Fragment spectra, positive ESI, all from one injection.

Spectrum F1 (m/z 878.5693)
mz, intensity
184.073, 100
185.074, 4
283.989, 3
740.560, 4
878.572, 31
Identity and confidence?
phosphatidylcholine; PC 44:12; C52H80NO8P; [M+H]+. tR 12.0 min.
Peak assignments: m/z 878.572 precursor; m/z 184.073 C5H15NO4P+

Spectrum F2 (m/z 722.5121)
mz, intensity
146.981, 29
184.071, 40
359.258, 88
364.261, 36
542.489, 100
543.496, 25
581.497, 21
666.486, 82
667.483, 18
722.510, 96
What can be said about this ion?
Ion formula C41H73NO7P+; adduct and structure open. Likely class: Glycerophospholipids. tR 12.7 min.
Peak assignments: m/z 722.510 precursor; m/z 666.486 C38H69NO6P+ (C3H4O lost); m/z 542.489 C36H64NO2+ (C5H9O5P lost); m/z 359.258 C23H35O3+

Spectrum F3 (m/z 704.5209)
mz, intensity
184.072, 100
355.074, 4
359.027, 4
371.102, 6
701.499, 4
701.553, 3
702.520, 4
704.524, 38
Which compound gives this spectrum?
Lipid: PC 30:1 (C38H74NO8P, [M+H]+). tR 12.4 min.
Peak assignments: m/z 704.524 precursor; m/z 184.072 C5H15NO4P+

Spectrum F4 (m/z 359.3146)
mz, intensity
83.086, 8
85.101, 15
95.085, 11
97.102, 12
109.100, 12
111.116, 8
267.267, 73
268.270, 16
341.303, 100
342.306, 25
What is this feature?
C21H42O4, [M+H]+: MG 18:0 or an isomer (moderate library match). tR 10.5 min.
Peak assignments: m/z 341.303 C21H41O3+ (H2O lost); m/z 267.267 C18H35O+ (C3H8O3 lost); m/z 111.116 C8H15+; m/z 109.100 C8H13+; m/z 97.102 C7H13+; m/z 95.085 C7H11+; m/z 85.101 C6H13+; m/z 83.086 C6H11+

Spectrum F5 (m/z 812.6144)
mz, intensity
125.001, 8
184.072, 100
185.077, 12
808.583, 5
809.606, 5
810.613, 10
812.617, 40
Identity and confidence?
Lipid: PC 38:3 (C46H86NO8P, [M+H]+). tR 10.7 min.
Peak assignments: m/z 812.617 precursor; m/z 184.072 C5H15NO4P+; m/z 125.001 C2H6O4P+

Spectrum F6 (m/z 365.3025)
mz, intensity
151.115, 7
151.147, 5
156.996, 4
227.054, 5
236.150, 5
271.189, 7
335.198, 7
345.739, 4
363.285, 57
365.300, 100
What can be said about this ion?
No confident match or formula. tR 10.4 min.

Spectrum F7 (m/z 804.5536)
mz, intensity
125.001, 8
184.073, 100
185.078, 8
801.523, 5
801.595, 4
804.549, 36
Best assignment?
PC 38:7, C46H78NO8P, [M+H]+; phosphatidylcholine by its class-specific fragments. tR 12.1 min.
Peak assignments: m/z 804.549 precursor; m/z 184.073 C5H15NO4P+

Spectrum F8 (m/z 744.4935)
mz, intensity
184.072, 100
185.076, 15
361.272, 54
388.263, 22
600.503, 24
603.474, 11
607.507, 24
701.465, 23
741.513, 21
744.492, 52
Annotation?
Ion formula C41H72NNaO7P+; adduct and structure open. This ion alone may not settle the call. tR 12.8 min.
Peak assignments: m/z 744.492 precursor; m/z 607.507 C39H68NaO3+ (C2H4NO4P lost)

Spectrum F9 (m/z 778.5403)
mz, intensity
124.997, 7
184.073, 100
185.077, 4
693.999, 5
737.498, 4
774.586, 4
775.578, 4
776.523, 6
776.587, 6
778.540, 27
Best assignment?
phosphatidylcholine; PC 36:6; C44H76NO8P; [M+H]+. tR 12.1 min.

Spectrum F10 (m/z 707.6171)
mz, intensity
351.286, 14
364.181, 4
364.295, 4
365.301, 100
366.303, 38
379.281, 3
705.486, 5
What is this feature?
Ion formula C42H84NaO6+; adduct and structure open. tR 10.4 min.

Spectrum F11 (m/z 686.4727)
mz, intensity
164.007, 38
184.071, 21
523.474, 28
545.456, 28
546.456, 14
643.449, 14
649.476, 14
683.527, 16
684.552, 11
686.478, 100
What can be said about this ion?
The ion is best explained as C37H69NO8P+. tR 12.7 min.
Peak assignments: m/z 686.478 precursor; m/z 545.456 C35H61O4+ (C2H8NO4P lost)

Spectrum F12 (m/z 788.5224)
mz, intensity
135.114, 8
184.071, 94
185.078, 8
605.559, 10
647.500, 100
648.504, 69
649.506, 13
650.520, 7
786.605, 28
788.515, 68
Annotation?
Ion formula C45H75NO8P+; adduct and structure open. Likely class: Glycerophospholipids. tR 12.2 min.
Peak assignments: m/z 788.515 precursor; m/z 648.504 C39H71NO4P+ (C6H4O4 lost); m/z 647.500 C43H67O4+ (C2H8NO4P lost); m/z 605.559 C43H73O+ (C2H2NO7P lost); m/z 185.078 C9H13O4+; m/z 184.071 C5H15NO4P+

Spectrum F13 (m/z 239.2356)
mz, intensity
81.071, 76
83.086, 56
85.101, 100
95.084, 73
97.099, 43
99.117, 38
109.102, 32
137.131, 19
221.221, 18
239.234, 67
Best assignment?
Ion formula C16H31O+; adduct and structure open. May be an in-source fragment. tR 10.3 min.
Peak assignments: m/z 239.234 precursor; m/z 137.131 C10H17+ (C6H14O lost); m/z 109.102 C8H13+ (C8H18O lost); m/z 99.117 C7H15+ (C9H16O lost); m/z 97.099 C7H13+ (C9H18O lost); m/z 95.084 C7H11+ (C9H20O lost); m/z 85.101 C6H13+ (C10H18O lost); m/z 83.086 C6H11+ (C10H20O lost); m/z 81.071 C6H9+ (C10H22O lost)

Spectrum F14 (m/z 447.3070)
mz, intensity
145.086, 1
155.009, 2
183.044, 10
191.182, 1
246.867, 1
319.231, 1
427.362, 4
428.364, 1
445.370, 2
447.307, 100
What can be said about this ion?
No annotation. tR 10.9 min.

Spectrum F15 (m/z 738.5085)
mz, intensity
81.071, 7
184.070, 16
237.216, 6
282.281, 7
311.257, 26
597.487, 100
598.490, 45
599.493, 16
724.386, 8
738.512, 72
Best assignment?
Ion formula C41H73NO8P+; adduct and structure open. tR 12.3 min.
Peak assignments: m/z 738.512 precursor; m/z 597.487 C39H65O4+ (C2H8NO4P lost); m/z 311.257 C19H35O3+; m/z 282.281 C18H36NO+; m/z 81.071 C6H9+

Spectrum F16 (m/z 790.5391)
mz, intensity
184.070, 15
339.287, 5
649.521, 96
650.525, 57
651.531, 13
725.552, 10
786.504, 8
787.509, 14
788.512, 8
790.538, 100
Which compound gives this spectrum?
Ion formula C45H77NO8P+; adduct and structure open. Likely class: Glycerophospholipids. tR 12.9 min.
Peak assignments: m/z 790.538 precursor; m/z 650.525 C39H73NO4P+ (C6H4O4 lost); m/z 649.521 C43H69O4+ (C2H8NO4P lost); m/z 339.287 C21H39O3+

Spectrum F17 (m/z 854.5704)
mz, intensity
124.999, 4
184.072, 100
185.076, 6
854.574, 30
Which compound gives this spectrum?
[M+H]+ of PC 42:10, C50H80NO8P. tR 12.3 min.
Peak assignments: m/z 854.574 precursor; m/z 184.072 C5H15NO4P+

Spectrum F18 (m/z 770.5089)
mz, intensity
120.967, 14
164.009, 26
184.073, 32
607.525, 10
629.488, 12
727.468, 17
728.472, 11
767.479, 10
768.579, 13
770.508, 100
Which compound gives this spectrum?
Ion formula C43H74NNaO7P+; adduct and structure open. This ion alone may not settle the call. tR 12.8 min.
Peak assignments: m/z 770.508 precursor; m/z 727.468 C41H69NaO7P+ (C2H5N lost); m/z 629.488 C41H66NaO3+ (C2H8NO4P lost); m/z 120.967 C2H2O4P+

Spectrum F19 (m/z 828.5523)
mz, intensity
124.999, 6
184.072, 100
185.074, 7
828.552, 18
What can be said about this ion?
Lipid: PC 40:9 (C48H78NO8P, [M+H]+). tR 11.9 min.
Peak assignments: m/z 828.552 precursor; m/z 184.072 C5H15NO4P+; m/z 124.999 C2H6O4P+

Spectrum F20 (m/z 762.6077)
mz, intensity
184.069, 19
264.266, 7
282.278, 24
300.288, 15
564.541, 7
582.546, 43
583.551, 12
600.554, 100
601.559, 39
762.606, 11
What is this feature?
Ion C42H84NO10+, likely [M+H]+ of C42H83NO10; structure open. tR 12.6 min.
Peak assignments: m/z 762.606 precursor; m/z 600.554 C36H74NO5+ (C6H10O5 lost); m/z 582.546 C36H72NO4+ (C6H12O6 lost); m/z 300.288 C18H38NO2+; m/z 282.278 C18H36NO+; m/z 264.266 C18H34N+

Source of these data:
Organism or sample type: Mus musculus
Mass spectrometer: maXis
Material: feces
Antibiotics: none
Extract: ethanol-water (9:1)
Strain: C57Bl/6
Health: NASH, obesity
Treatment: high-fat diet
Genotype: wild type
Time: 6 months
Method: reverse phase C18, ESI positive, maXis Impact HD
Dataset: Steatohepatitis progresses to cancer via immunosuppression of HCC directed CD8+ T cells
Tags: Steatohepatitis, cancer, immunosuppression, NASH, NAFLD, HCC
